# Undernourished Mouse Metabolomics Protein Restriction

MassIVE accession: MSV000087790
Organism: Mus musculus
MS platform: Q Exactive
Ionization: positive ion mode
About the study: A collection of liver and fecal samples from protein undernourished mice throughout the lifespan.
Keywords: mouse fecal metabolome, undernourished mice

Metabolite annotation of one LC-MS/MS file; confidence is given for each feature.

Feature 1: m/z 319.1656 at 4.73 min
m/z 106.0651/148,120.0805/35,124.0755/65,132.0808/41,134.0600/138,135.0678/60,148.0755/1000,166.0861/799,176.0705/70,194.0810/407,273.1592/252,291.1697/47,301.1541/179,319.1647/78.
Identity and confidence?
Ion formula C17H23N2O4+; adduct and structure open. (p = 0.99).
Peaks:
m/z 319.1647 precursor
m/z 301.1541 C17H21N2O3+
m/z 291.1697 C16H23N2O3+
m/z 273.1592 C16H21N2O2+
m/z 194.0810 C10H12NO3+
m/z 176.0705 C10H10NO2+
m/z 166.0861 C9H12NO2+
m/z 148.0755 C9H10NO+
m/z 134.0600 C8H8NO+
m/z 132.0808 C9H10N+
m/z 124.0755 C7H10NO+
m/z 106.0651 C7H8N+

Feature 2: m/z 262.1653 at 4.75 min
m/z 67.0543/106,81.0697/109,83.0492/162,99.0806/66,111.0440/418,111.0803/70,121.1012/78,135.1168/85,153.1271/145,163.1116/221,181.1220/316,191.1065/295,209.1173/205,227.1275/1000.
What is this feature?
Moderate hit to 4-Oxododecanedioic acid, O=C(O)CCCCCCCC(=O)CCC(=O)O; C12H20O5 as [M+NH4]+. The formula is firmer than the structure. Shorthand FA 12:2;O3. Compound class: Organic acids and derivatives > Keto acids and derivatives.
Peaks:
m/z 227.1275 C12H19O4+
m/z 209.1173 C12H17O3+
m/z 191.1065 C12H15O2+
m/z 181.1220 C11H17O2+
m/z 163.1116 C11H15O+
m/z 153.1271 C10H17O+
m/z 135.1168 C10H15+
m/z 121.1012 C9H13+
m/z 111.0803 C7H11O+
m/z 111.0440 C6H7O2+
m/z 83.0492 C5H7O+

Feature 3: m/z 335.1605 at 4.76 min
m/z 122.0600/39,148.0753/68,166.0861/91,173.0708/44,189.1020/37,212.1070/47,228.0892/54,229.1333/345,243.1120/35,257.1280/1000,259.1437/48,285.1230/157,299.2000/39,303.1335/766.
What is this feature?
Ion C17H23N2O5+, likely [M+H]+ of C17H22N2O5; structure open. (p = 0.92).
Peaks:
m/z 303.1335 C16H19N2O4+
m/z 285.1230 C16H17N2O3+
m/z 259.1437 C15H19N2O2+
m/z 257.1280 C15H17N2O2+
m/z 229.1333 C14H17N2O+
m/z 212.1070 C14H14NO+
m/z 173.0708 C10H9N2O+
m/z 166.0861 C9H12NO2+
m/z 148.0753 C9H10NO+

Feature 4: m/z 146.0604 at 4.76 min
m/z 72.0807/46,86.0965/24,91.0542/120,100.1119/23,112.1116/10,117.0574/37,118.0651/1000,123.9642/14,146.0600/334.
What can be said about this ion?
Ion formula C9H8NO+; adduct and structure open. (p = 1.00).
Peaks:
m/z 146.0600 precursor
m/z 118.0651 C8H8N+
m/z 91.0542 C7H7+

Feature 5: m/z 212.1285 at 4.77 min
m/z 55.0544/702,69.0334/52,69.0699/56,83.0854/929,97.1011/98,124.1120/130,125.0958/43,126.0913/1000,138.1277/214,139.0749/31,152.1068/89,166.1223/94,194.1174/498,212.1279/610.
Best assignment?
Ion formula C11H18NO3+; adduct and structure open. (p = 1.00).
Peaks:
m/z 212.1279 precursor
m/z 194.1174 C11H16NO2+
m/z 166.1223 C10H16NO+
m/z 152.1068 C9H14NO+
m/z 138.1277 C9H16N+
m/z 126.0913 C7H12NO+
m/z 125.0958 C8H13O+
m/z 124.1120 C8H14N+
m/z 97.1011 C7H13+
m/z 83.0854 C6H11+
m/z 69.0699 C5H9+
m/z 69.0334 C4H5O+
m/z 55.0544 C4H7+

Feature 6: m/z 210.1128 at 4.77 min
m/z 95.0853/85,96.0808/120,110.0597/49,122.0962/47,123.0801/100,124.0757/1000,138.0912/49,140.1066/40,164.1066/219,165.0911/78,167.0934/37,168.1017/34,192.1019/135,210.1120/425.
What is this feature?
Ion C11H16NO3+, likely [M+H]+ of C11H15NO3; structure open. (p = 0.78).
Peaks:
m/z 210.1120 precursor
m/z 192.1019 C11H14NO2+
m/z 165.0911 C10H13O2+
m/z 164.1066 C10H14NO+
m/z 140.1066 C8H14NO+
m/z 138.0912 C8H12NO+
m/z 124.0757 C7H10NO+
m/z 123.0801 C8H11O+
m/z 122.0962 C8H12N+
m/z 110.0597 C6H8NO+
m/z 96.0808 C6H10N+
m/z 95.0853 C7H11+

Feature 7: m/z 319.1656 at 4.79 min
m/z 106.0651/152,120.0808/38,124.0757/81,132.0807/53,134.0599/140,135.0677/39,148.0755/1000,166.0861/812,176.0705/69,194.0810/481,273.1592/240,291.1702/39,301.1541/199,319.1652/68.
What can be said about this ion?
Ion C17H23N2O4+, likely [M+H]+ of C17H22N2O4; structure open. (p = 0.86).
Peaks:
m/z 319.1652 precursor
m/z 301.1541 C17H21N2O3+
m/z 273.1592 C16H21N2O2+
m/z 194.0810 C10H12NO3+
m/z 176.0705 C10H10NO2+
m/z 166.0861 C9H12NO2+
m/z 148.0755 C9H10NO+
m/z 134.0599 C8H8NO+
m/z 132.0807 C9H10N+
m/z 124.0757 C7H10NO+
m/z 106.0651 C7H8N+

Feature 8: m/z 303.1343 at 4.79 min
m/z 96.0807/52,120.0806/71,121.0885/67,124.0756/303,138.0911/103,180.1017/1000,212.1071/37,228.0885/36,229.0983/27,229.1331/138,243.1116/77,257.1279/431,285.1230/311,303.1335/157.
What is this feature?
Ion formula C16H19N2O4+; adduct and structure open. (p = 0.99).
Peaks:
m/z 303.1335 precursor
m/z 285.1230 C16H17N2O3+
m/z 257.1279 C15H17N2O2+
m/z 243.1116 C14H15N2O2+
m/z 229.1331 C14H17N2O+
m/z 180.1017 C10H14NO2+
m/z 138.0911 C8H12NO+
m/z 124.0756 C7H10NO+
m/z 120.0806 C8H10N+
m/z 96.0807 C6H10N+

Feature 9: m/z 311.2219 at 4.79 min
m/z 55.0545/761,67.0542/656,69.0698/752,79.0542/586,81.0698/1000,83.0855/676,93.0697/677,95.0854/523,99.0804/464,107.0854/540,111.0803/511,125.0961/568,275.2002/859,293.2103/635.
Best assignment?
Ion formula C18H31O4+; adduct and structure open. (p = 1.00).
Peaks:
m/z 293.2103 C18H29O3+
m/z 275.2002 C18H27O2+
m/z 125.0961 C8H13O+
m/z 111.0803 C7H11O+
m/z 107.0854 C8H11+
m/z 99.0804 C6H11O+
m/z 95.0854 C7H11+
m/z 93.0697 C7H9+
m/z 83.0855 C6H11+
m/z 81.0698 C6H9+
m/z 79.0542 C6H7+
m/z 69.0698 C5H9+
m/z 67.0542 C5H7+
m/z 55.0545 C4H7+

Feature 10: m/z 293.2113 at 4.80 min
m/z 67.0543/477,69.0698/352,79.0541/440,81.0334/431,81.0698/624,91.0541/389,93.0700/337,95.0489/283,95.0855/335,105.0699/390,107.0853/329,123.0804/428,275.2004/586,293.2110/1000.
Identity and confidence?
Formula only (level 4): ion C18H29O3+; adduct uncertain. May be an in-source fragment of 9.
Peaks:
m/z 293.2110 precursor
m/z 275.2004 C18H27O2+
m/z 123.0804 C8H11O+
m/z 107.0853 C8H11+
m/z 105.0699 C8H9+
m/z 95.0855 C7H11+
m/z 95.0489 C6H7O+
m/z 93.0700 C7H9+
m/z 91.0541 C7H7+
m/z 81.0698 C6H9+
m/z 81.0334 C5H5O+
m/z 79.0541 C6H7+
m/z 69.0698 C5H9+
m/z 67.0543 C5H7+

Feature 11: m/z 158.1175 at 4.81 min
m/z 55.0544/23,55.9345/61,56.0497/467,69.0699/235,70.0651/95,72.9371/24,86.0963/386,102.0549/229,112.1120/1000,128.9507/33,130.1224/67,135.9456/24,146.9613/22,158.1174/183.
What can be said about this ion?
Ion C8H16NO2+, likely [M+H]+ of C8H15NO2; structure open. (p = 0.86).
Candidates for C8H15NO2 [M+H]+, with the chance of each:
2-(ethenylamino)-4-methylpentanoic acid, C=CNC(CC(C)C)C(=O)O: 0.13
2-methyl-4-(2-methylpropyl)-1,3-oxazolidin-5-one, CC(C)CC1NC(C)OC1=O: 0.04
something else: 0.83
Peaks:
m/z 158.1174 precursor
m/z 130.1224 C7H16NO+
m/z 112.1120 C7H14N+
m/z 102.0549 C4H8NO2+
m/z 86.0963 C5H12N+
m/z 70.0651 C4H8N+
m/z 69.0699 C5H9+
m/z 56.0497 C3H6N+

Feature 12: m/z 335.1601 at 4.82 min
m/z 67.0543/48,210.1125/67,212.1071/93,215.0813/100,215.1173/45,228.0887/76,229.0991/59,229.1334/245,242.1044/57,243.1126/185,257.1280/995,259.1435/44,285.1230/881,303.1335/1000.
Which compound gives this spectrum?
Ion C17H23N2O5+, likely [M+H]+ of C17H22N2O5; structure open. (p = 0.97).
Peaks:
m/z 303.1335 C16H19N2O4+
m/z 285.1230 C16H17N2O3+
m/z 259.1435 C15H19N2O2+
m/z 257.1280 C15H17N2O2+
m/z 243.1126 C14H15N2O2+
m/z 229.1334 C14H17N2O+
m/z 215.1173 C13H15N2O+
m/z 215.0813 C12H11N2O2+
m/z 212.1071 C14H14NO+
m/z 210.1125 C11H16NO3+
m/z 67.0543 C5H7+
